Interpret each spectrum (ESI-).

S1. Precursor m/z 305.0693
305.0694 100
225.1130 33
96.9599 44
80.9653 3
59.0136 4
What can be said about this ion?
Ion C12H17O7S-, likely [M-H]- of C12H18O7S; structure open. Confidence 0.99. Eluted at 206 s. Collision energy 30.
Annotated peaks: 305.0694 C12H17O7S- precursor; 225.1130 C12H17O4- (SO3 lost); 96.9599 HO4S-; 80.9653 HO3S-; 59.0136 C2H3O2-
Structure candidates for C12H18O7S [M-H]-, most likely first: Sulfo jasmonate, O=C(O)CC1CCC(=O)C1CC=CCCOS(=O)(=O)O: 0.30; CC(C=CCC1C(=O)CCC1CC(=O)O)OS(=O)(=O)O: 0.07; other: 0.63

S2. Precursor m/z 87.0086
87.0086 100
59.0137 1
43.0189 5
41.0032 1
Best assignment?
The ion is C3H3O3-. May be an in-source fragment. Confidence 1.00. Eluted at 194 s. Collision energy 30.
Annotated peaks: 87.0086 C3H3O3- precursor; 59.0137 C2H3O2- (CO lost); 43.0189 C2H3O- (CO2 lost); 41.0032 C2HO- (CH2O2 lost)

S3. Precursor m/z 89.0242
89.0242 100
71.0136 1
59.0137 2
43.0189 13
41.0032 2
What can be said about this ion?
The ion is C3H5O3-. May be an in-source fragment. Confidence 1.00. Eluted at 203 s. Collision energy 30.
Annotated peaks: 89.0242 C3H5O3- precursor; 71.0136 C3H3O2- (H2O lost); 59.0137 C2H3O2- (CH2O lost); 43.0189 C2H3O- (CH2O2 lost); 41.0032 C2HO- (CH4O2 lost)

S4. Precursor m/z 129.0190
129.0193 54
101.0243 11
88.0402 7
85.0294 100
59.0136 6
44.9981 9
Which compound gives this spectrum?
Ion C5H5O4-, likely [M-H]- of C5H6O4; structure open. Confidence 0.97. Eluted at 203 s. Collision energy 30.
Annotated peaks: 129.0193 C5H5O4- precursor; 101.0243 C4H5O3- (CO lost); 85.0294 C4H5O2- (CO2 lost); 59.0136 C2H3O2- (C3H2O2 lost); 44.9981 CHO2- (C4H4O2 lost)
Structure candidates for C5H6O4 [M-H]-, most likely first: Citraconic acid, CC(=CC(=O)O)C(=O)O: 0.33; 2-methyl-3,4-dioxobutanoic acid, CC(C(=O)O)C(=O)C=O: 0.07; O=C1CCC(C(=O)O)O1: 0.04; 2,5-dioxopentanoic acid, O=CCCC(=O)C(=O)O: 0.04; other: 0.52

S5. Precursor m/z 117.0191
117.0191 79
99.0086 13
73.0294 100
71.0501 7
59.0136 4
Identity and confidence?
The ion is C4H5O4-. May be an in-source fragment. Confidence 1.00. Eluted at 195 s. Collision energy 30.
Annotated peaks: 117.0191 C4H5O4- precursor; 99.0086 C4H3O3- (H2O lost); 73.0294 C3H5O2- (CO2 lost); 59.0136 C2H3O2- (C2H2O2 lost)

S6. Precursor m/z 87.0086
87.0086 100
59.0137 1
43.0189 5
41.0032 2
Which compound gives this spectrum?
The ion is C3H3O3-. Confidence 1.00. Eluted at 203 s. Collision energy 30.
Annotated peaks: 87.0086 C3H3O3- precursor; 59.0137 C2H3O2- (CO lost); 43.0189 C2H3O- (CO2 lost); 41.0032 C2HO- (CH2O2 lost)

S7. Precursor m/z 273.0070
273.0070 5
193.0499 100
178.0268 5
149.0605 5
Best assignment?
Ion C10H9O7S-, likely [M-H]- of C10H10O7S; structure open. Likely class: Cinnamic acids and derivatives. Confidence 1.00. Eluted at 204 s. Collision energy 30.
Annotated peaks: 273.0070 C10H9O7S- precursor; 193.0499 C10H9O4- (SO3 lost); 149.0605 C9H9O2-
Structure candidates for C10H10O7S [M-H]-, most likely first: ferulic acid 4-sulfate, COc1cc(C=CC(=O)O)ccc1OS(=O)(=O)O: 0.48; Isoferulic acid 3-sulfate, COc1ccc(C=CC(=O)O)cc1OS(=O)(=O)O: 0.09; other: 0.43

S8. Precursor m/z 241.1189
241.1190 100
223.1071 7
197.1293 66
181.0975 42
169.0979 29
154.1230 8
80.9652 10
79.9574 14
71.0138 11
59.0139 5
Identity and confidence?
The ion is C11H17N2O4-. Confidence 1.00. Eluted at 204 s. Collision energy 30.
Annotated peaks: 241.1190 C11H17N2O4- precursor; 197.1293 C10H17N2O2- (CO2 lost); 181.0975 C9H13N2O2- (C2H4O2 lost); 169.0979 C8H13N2O2- (C3H4O2 lost); 154.1230 C9H16NO- (C2HNO3 lost); 71.0138 C3H3O2-; 59.0139 C2H3O2-

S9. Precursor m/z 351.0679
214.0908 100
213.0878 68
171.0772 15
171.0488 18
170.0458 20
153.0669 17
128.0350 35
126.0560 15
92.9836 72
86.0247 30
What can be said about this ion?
Ion C12H19N2O6S2-, likely [M-H]- of C12H20N2O6S2; structure open. Likely class: Carboxylic acids and derivatives. Confidence 0.95. Eluted at 208 s. Collision energy 30.
Annotated peaks: 214.0908 C10H16NO2S-; 213.0878 C9H13N2O4-; 171.0772 C7H11N2O3-; 171.0488 C8H11O2S-; 170.0458 C7H8NO4-; 153.0669 C7H9N2O2-; 128.0350 C5H6NO3-; 126.0560 C6H8NO2-; 86.0247 C3H4NO2-

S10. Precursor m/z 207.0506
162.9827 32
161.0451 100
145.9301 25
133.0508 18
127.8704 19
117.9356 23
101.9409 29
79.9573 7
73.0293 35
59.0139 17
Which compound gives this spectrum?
The ion is C7H11O7-. Confidence 1.00. Eluted at 196 s. Collision energy 30.
Annotated peaks: 161.0451 C6H9O5- (CH2O2 lost); 133.0508 C5H9O4- (C2H2O3 lost); 73.0293 C3H5O2-; 59.0139 C2H3O2-

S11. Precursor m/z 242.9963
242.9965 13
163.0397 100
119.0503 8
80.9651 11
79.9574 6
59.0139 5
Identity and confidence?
Ion C9H7O6S-, likely [M-H]- of C9H8O6S; structure open. Likely class: Cinnamic acids and derivatives. Confidence 0.97. Eluted at 207 s. Collision energy 30.
Annotated peaks: 242.9965 C9H7O6S- precursor; 163.0397 C9H7O3- (SO3 lost); 119.0503 C8H7O-; 80.9651 HO3S-; 59.0139 C2H3O2-

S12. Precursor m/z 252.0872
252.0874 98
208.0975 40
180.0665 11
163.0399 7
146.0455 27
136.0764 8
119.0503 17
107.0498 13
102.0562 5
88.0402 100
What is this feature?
[M-H]- of N-Lactoyl-tyrosine (N-Lac-Tyr) (C12H15NO5); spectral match. c1(CC(N=C(O)C(C)O)C(=O)O)ccc(O)cc1. Compound class: Organic acids and derivatives > Carboxylic acids and derivatives. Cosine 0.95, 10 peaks. Eluted at 199 s. Collision energy 30.
Annotated peaks: 252.0874 C12H14NO5- precursor; 208.0975 C11H14NO3- (CO2 lost); 180.0665 C9H10NO3- (C3H4O2 lost); 163.0399 C9H7O3- (*C(Cc1ccc(O)cc1)C(=O)O); 146.0455 C5H8NO4- (*C(N=C(O)C(C)O)C(=O)O); 136.0764 C8H10NO-; 119.0503 C8H7O-; 107.0498 C7H7O- (*Cc1ccc(O)cc1); 102.0562 C4H8NO2-; 88.0402 C3H6NO2-

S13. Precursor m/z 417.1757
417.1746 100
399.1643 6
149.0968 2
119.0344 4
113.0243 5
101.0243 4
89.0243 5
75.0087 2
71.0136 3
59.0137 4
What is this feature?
Ion C19H29O10-, likely [M-H]- of C19H30O10; structure open. Confidence 0.92. Eluted at 203 s. Collision energy 30.
Annotated peaks: 417.1746 C19H29O10- precursor; 399.1643 C19H27O9- (H2O lost); 149.0968 C10H13O-; 119.0344 C4H7O4-; 113.0243 C5H5O3-; 101.0243 C4H5O3-; 89.0243 C3H5O3-; 75.0087 C2H3O3-; 71.0136 C3H3O2-; 59.0137 C2H3O2-

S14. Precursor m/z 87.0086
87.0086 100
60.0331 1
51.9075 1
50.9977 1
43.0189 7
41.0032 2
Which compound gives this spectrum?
The ion is C3H3O3-. Confidence 1.00. Eluted at 198 s. Collision energy 30.
Annotated peaks: 87.0086 C3H3O3- precursor; 43.0189 C2H3O- (CO2 lost); 41.0032 C2HO- (CH2O2 lost)

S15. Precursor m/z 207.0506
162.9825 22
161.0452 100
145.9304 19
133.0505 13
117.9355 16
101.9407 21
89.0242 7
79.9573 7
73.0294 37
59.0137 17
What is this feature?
The ion is C7H11O7-. Confidence 1.00. Eluted at 191 s. Collision energy 30.
Annotated peaks: 161.0452 C6H9O5- (CH2O2 lost); 133.0505 C5H9O4- (C2H2O3 lost); 89.0242 C3H5O3-; 73.0294 C3H5O2-; 59.0137 C2H3O2-

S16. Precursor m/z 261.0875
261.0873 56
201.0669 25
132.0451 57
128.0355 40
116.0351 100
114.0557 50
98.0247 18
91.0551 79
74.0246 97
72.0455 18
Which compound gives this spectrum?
The ion is C13H13N2O4-. Confidence 1.00. Eluted at 206 s. Collision energy 30.
Annotated peaks: 261.0873 C13H13N2O4- precursor; 201.0669 C11H9N2O2- (C2H4O2 lost); 132.0451 C8H6NO-; 128.0355 C5H6NO3-; 116.0351 C4H6NO3-; 114.0557 C5H8NO2-; 98.0247 C4H4NO2-; 91.0551 C7H7-; 74.0246 C2H4NO2-; 72.0455 C3H6NO-

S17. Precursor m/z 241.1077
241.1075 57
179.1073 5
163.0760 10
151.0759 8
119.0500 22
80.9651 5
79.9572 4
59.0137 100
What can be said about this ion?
The ion is C12H17O5-. Confidence 0.99. Eluted at 195 s. Collision energy 30.
Annotated peaks: 241.1075 C12H17O5- precursor; 179.1073 C11H15O2- (CH2O3 lost); 163.0760 C10H11O2- (C2H6O3 lost); 151.0759 C9H11O2- (C3H6O3 lost); 119.0500 C8H7O-; 59.0137 C2H3O2-

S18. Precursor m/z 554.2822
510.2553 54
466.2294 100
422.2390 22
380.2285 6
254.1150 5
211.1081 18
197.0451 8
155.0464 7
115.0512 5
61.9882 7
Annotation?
Ion C25H40N5O9-, likely [M-H]- of C25H41N5O9; structure open. Likely class: Polypeptides. Confidence 0.97. Eluted at 203 s. Collision energy 30.
Annotated peaks: 510.2553 C23H36N5O8- (C2H4O lost); 466.2294 C21H32N5O7- (C4H8O2 lost); 211.1081 C10H15N2O3-; 197.0451 C9H9O5-; 155.0464 C6H7N2O3-; 115.0512 C4H7N2O2-
Structure candidates for C25H41N5O9 [M-H]-, most likely first: CC(=O)NC(C(=O)NC(C(=O)NC(C(=O)N1CCCC1C(=O)N1CCCC1C(=O)O)C(C)C)C(C)O)C(C)O (in silico): 0.20; other: 0.80

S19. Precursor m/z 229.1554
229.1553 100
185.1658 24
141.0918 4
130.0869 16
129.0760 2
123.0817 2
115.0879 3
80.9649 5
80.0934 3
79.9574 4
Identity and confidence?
Ion C11H21N2O3-, likely [M-H]- of C11H22N2O3; structure open. Likely class: Carboxylic acids and derivatives. Confidence 0.96. Eluted at 193 s. Collision energy 30.
Annotated peaks: 229.1553 C11H21N2O3- precursor; 185.1658 C10H21N2O- (CO2 lost); 141.0918 C8H13O2- (C3H8N2O lost); 130.0869 C6H12NO2- (C5H9NO lost); 123.0817 C8H11O-; 115.0879 C5H11N2O-
Structure candidates for C11H22N2O3 [M-H]-, most likely first: Valylleucine, CC(C)CC(NC(=O)C(N)C(C)C)C(=O)O: 0.19; ValylIsoleucine, CCC(C)C(NC(=O)C(N)C(C)C)C(=O)O: 0.10; other: 0.71

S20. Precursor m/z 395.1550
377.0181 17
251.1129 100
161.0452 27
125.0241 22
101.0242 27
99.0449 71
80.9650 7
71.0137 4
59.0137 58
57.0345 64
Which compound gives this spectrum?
The ion is C16H27O11-. Confidence 1.00. Eluted at 196 s. Collision energy 30.
Annotated peaks: 251.1129 C10H19O7-; 161.0452 C6H9O5-; 125.0241 C6H5O3-; 101.0242 C4H5O3-; 99.0449 C5H7O2-; 71.0137 C3H3O2-; 59.0137 C2H3O2-; 57.0345 C3H5O-

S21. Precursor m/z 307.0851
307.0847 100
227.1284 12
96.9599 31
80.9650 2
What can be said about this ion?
Ion C12H19O7S-, likely [M-H]- of C12H20O7S; structure open. Confidence 0.99. Eluted at 204 s. Collision energy 30.
Annotated peaks: 307.0847 C12H19O7S- precursor; 227.1284 C12H19O4- (SO3 lost); 96.9599 HO4S-; 80.9650 HO3S-

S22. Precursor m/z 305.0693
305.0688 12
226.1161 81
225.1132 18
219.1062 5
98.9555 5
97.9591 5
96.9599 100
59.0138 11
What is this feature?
Ion C12H17O7S-, likely [M-H]- of C12H18O7S; structure open. Confidence 0.99. Eluted at 207 s. Collision energy 30.
Annotated peaks: 305.0688 C12H17O7S- precursor; 225.1132 C12H17O4- (SO3 lost); 96.9599 HO4S-; 59.0138 C2H3O2-

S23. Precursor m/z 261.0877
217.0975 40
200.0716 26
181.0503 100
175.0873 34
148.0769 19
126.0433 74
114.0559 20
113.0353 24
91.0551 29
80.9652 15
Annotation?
Ion C13H13N2O4-, likely [M-H]- of C13H14N2O4; structure open. Likely class: Carboxylic acids and derivatives. Confidence 0.74. Eluted at 201 s. Collision energy 30.
Annotated peaks: 217.0975 C12H13N2O2- (CO2 lost); 200.0716 C12H10NO2- (CH3NO2 lost); 181.0503 C9H9O4- (C4H4N2 lost); 175.0873 C10H11N2O- (C3H2O3 lost); 148.0769 C9H10NO-; 126.0433 C5H6N2O2-•; 114.0559 C5H8NO2-; 113.0353 C4H5N2O2-; 91.0551 C7H7-
Structure candidates for C13H14N2O4 [M-H]-, most likely first: O=C(O)CC1NC(=O)C(Cc2ccccc2)NC1=O: 0.21; 2-(3-amino-2,5-dioxopyrrolidin-1-yl)-3-phenylpropanoic acid, NC1CC(=O)N(C(Cc2ccccc2)C(=O)O)C1=O: 0.04; other: 0.75

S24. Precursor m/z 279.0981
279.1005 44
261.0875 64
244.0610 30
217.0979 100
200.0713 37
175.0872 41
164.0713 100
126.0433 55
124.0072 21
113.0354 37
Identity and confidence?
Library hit: Asp-Phe; C13H16N2O5; [M-H]-; NC(CC(=O)O)C(=O)NC(Cc1ccccc1)C(=O)O. (Carboxylic acids and derivatives). Eluted at 195 s. Collision energy 30.
Annotated peaks: 279.1005 C13H15N2O5- precursor; 261.0875 C13H13N2O4- (H2O lost); 244.0610 C13H10NO4- (H2O + NH3 lost); 217.0979 C12H13N2O2- (CH2O3 lost); 200.0713 C12H10NO2- (CH5NO3 lost); 175.0872 C10H11N2O-; 164.0713 C9H10NO2- (*NC(Cc1ccccc1)C(=O)O); 126.0433 C5H6N2O2-•; 113.0354 C4H5N2O2-

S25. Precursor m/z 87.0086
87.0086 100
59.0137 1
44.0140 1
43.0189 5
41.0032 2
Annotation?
The ion is C3H3O3-. Confidence 1.00. Eluted at 207 s. Collision energy 30.
Annotated peaks: 87.0086 C3H3O3- precursor; 59.0137 C2H3O2- (CO lost); 43.0189 C2H3O- (CO2 lost); 41.0032 C2HO- (CH2O2 lost)

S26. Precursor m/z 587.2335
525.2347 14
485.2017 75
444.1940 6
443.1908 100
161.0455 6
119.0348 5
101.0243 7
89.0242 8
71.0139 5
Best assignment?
Ion C27H39O14-, likely [M-H]- of C27H40O14; structure open. Likely class: Saccharolipids. Confidence 0.97. Eluted at 208 s. Collision energy 30.
Annotated peaks: 485.2017 C23H33O11-; 443.1908 C21H31O10-; 161.0455 C6H9O5-; 119.0348 C4H7O4-; 101.0243 C4H5O3-; 89.0242 C3H5O3-; 71.0139 C3H3O2-

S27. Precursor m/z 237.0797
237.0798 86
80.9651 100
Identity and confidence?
Ion C9H17O5S-, likely [M-H]- of C9H18O5S; structure open. Confidence 1.00. Eluted at 210 s. Collision energy 30.
Annotated peaks: 237.0798 C9H17O5S- precursor; 80.9651 HO3S-
Structure candidates for C9H18O5S [M-H]-, most likely first: CCCCCCOC(=O)CCS(=O)(=O)O (in silico): 0.05; 1-hydroxy-3-oxononane-1-sulfonic acid, CCCCCCC(=O)CC(O)S(=O)(=O)O: 0.04; CCCCCCC(CC(=O)O)S(=O)(=O)O (in silico): 0.03; other: 0.88

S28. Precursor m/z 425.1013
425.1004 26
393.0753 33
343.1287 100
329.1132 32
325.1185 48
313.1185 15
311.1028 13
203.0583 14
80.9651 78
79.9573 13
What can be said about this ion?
Ion C18H21N2O8S-, likely [M-H]- of C18H22N2O8S; structure open. Confidence 0.95. Eluted at 208 s. Collision energy 30.
Annotated peaks: 425.1004 C18H21N2O8S- precursor; 393.0753 C17H17N2O7S- (CH4O lost); 343.1287 C18H19N2O5- (H2O3S lost); 329.1132 C17H17N2O5- (CH4O3S lost); 325.1185 C18H17N2O4- (H4O4S lost); 313.1185 C17H17N2O4-; 311.1028 C17H15N2O4-; 203.0583 C11H9NO3-•; 80.9651 HO3S-

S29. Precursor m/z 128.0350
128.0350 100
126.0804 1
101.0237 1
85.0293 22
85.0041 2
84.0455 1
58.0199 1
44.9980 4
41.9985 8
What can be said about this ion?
The ion is C5H6NO3-. May be an in-source fragment. Confidence 1.00. Eluted at 191 s. Collision energy 30.
Annotated peaks: 128.0350 C5H6NO3- precursor; 101.0237 C4H5O3- (HCN lost); 85.0293 C4H5O2- (HNCO lost); 84.0455 C4H6NO- (CO2 lost); 44.9980 CHO2- (C4H5NO lost); 41.9985 CNO- (C4H6O2 lost)

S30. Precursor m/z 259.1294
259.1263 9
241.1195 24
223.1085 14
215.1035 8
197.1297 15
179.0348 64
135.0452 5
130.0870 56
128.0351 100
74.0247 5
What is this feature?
The ion is C11H19N2O5-. Likely class: Carboxylic acids and derivatives. Confidence 1.00. Eluted at 199 s. Collision energy 30.
Annotated peaks: 259.1263 C11H19N2O5- precursor; 241.1195 C11H17N2O4- (H2O lost); 223.1085 C11H15N2O3- (2 H2O lost); 215.1035 C9H15N2O4- (C2H4O lost); 197.1297 C10H17N2O2- (CH2O3 lost); 135.0452 C8H7O2-; 130.0870 C6H12NO2-; 128.0351 C5H6NO3-; 74.0247 C2H4NO2-

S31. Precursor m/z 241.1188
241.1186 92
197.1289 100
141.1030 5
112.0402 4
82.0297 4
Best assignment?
The ion is C11H17N2O4-. Likely class: Carboxylic acids and derivatives. Confidence 1.00. Eluted at 208 s. Collision energy 30.
Annotated peaks: 241.1186 C11H17N2O4- precursor; 197.1289 C10H17N2O2- (CO2 lost); 141.1030 C7H13N2O-; 112.0402 C5H6NO2-; 82.0297 C4H4NO-

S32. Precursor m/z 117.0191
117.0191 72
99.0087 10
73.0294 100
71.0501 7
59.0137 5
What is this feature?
The ion is C4H5O4-. Confidence 1.00. Eluted at 200 s. Collision energy 30.
Annotated peaks: 117.0191 C4H5O4- precursor; 99.0087 C4H3O3- (H2O lost); 73.0294 C3H5O2- (CO2 lost); 59.0137 C2H3O2- (C2H2O2 lost)

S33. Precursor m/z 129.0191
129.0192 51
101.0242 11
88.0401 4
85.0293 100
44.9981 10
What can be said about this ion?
Ion C5H5O4-, likely [M-H]- of C5H6O4; structure open. Confidence 0.97. Eluted at 192 s. Collision energy 30.
Annotated peaks: 129.0192 C5H5O4- precursor; 101.0242 C4H5O3- (CO lost); 85.0293 C4H5O2- (CO2 lost); 44.9981 CHO2- (C4H4O2 lost)
Structure candidates for C5H6O4 [M-H]-, most likely first: Citraconic acid, CC(=CC(=O)O)C(=O)O: 0.34; 2-methyl-3,4-dioxobutanoic acid, CC(C(=O)O)C(=O)C=O: 0.07; O=C1CCC(C(=O)O)O1: 0.04; 2,5-dioxopentanoic acid, O=CCCC(=O)C(=O)O: 0.04; other: 0.51

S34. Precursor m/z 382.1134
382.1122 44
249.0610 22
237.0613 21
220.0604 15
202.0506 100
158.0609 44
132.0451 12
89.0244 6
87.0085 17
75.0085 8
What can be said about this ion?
Ion C17H20NO9-, likely [M-H]- of C17H21NO9; structure open. Confidence 0.97. Eluted at 200 s. Collision energy 30.
Annotated peaks: 382.1122 C17H20NO9- precursor; 249.0610 C9H13O8-; 237.0613 C8H13O8-; 220.0604 C11H10NO4-; 202.0506 C11H8NO3-; 158.0609 C10H8NO-; 132.0451 C8H6NO-; 89.0244 C3H5O3-; 87.0085 C3H3O3-; 75.0085 C2H3O3-
Structure candidates for C17H21NO9 [M-H]-, most likely first: O=C(O)C(Cc1c[nH]c2ccc(O)cc12)OC1OC(CO)C(O)C(O)C1O (in silico): 0.09; O=C(O)C(CC1C(=O)Nc2ccccc21)OC1OC(CO)C(O)C(O)C1O (in silico): 0.03; other: 0.88

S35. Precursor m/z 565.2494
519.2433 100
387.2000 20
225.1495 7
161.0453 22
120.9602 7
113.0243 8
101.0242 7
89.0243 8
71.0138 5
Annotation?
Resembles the [M+HCOO]- spectrum of 2-Cyclohexen-1-one, 3,5,5-trimethyl-4-[3-[(6-O-beta-D-xylopyranosyl-beta-D-glucopyranosyl)oxy]butyl]- (CC1=C(CCC(C)OC2OC(COC3OCC(O)C(O)C3O)C(O)C(O)C2O)C(C)(C)CC(=O)C1, m/z 549.2553); the precursor differs by +O. Ion C25H41O14-, neutral C24H40O12. Reads as an extra oxygen (hydroxylated or oxidized form). The scaffold is a hypothesis. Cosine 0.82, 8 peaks. Eluted at 201 s. Collision energy 30.
Annotated peaks: 519.2433 C24H39O12- (CH2O2 lost); 225.1495 C13H21O3-; 161.0453 C6H9O5-; 113.0243 C5H5O3-; 101.0242 C4H5O3-; 89.0243 C3H5O3-

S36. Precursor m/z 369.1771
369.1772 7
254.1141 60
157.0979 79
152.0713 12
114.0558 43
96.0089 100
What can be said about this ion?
The ion is C16H25N4O6-. Confidence 1.00. Eluted at 196 s. Collision energy 30.
Annotated peaks: 369.1772 C16H25N4O6- precursor; 254.1141 C11H16N3O4-; 157.0979 C7H13N2O2-; 152.0713 C8H10NO2-; 114.0558 C5H8NO2-; 96.0089 C4H2NO2-

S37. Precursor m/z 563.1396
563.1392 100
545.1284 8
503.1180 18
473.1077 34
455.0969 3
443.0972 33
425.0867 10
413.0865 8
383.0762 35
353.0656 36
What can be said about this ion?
[M-H]-, C26H28O14, O=c1cc(-c2ccc(O)cc2)oc2c(C3OC(CO)C(O)C(O)C3O)c(O)c(C3OCC(O)C(O)C3O)c(O)c12, Isoschaftoside [level 2] Isomers are not excluded. Class: Phenylpropanoids and polyketides / Flavonoids. Eluted at 204 s. Collision energy 30.
Annotated peaks: 563.1392 C26H27O14- precursor; 545.1284 C26H25O13- (H2O lost); 503.1180 C24H23O12- (C2H4O2 lost); 473.1077 C23H21O11- (C3H6O3 lost); 455.0969 C23H19O10-; 443.0972 C22H19O10-; 425.0867 C22H17O9-; 413.0865 C21H17O9-; 383.0762 C20H15O8-; 353.0656 C19H13O7-

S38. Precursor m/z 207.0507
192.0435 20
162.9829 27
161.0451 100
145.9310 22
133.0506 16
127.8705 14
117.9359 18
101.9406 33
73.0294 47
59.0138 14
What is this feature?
The ion is C7H11O7-. Confidence 0.98. Eluted at 200 s. Collision energy 30.
Annotated peaks: 161.0451 C6H9O5- (CH2O2 lost); 133.0506 C5H9O4- (C2H2O3 lost); 73.0294 C3H5O2-; 59.0138 C2H3O2-

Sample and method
Organism: Mus musculus
Instrument: Thermo Orbitrap Exploris 120
This injection: dose: 12 mg/kg; time: 8 weeks; extract: 80% methanol-water; material: ileal contents; treatment: sodium fluoride (gavage); strain: C57BL/6J
Title: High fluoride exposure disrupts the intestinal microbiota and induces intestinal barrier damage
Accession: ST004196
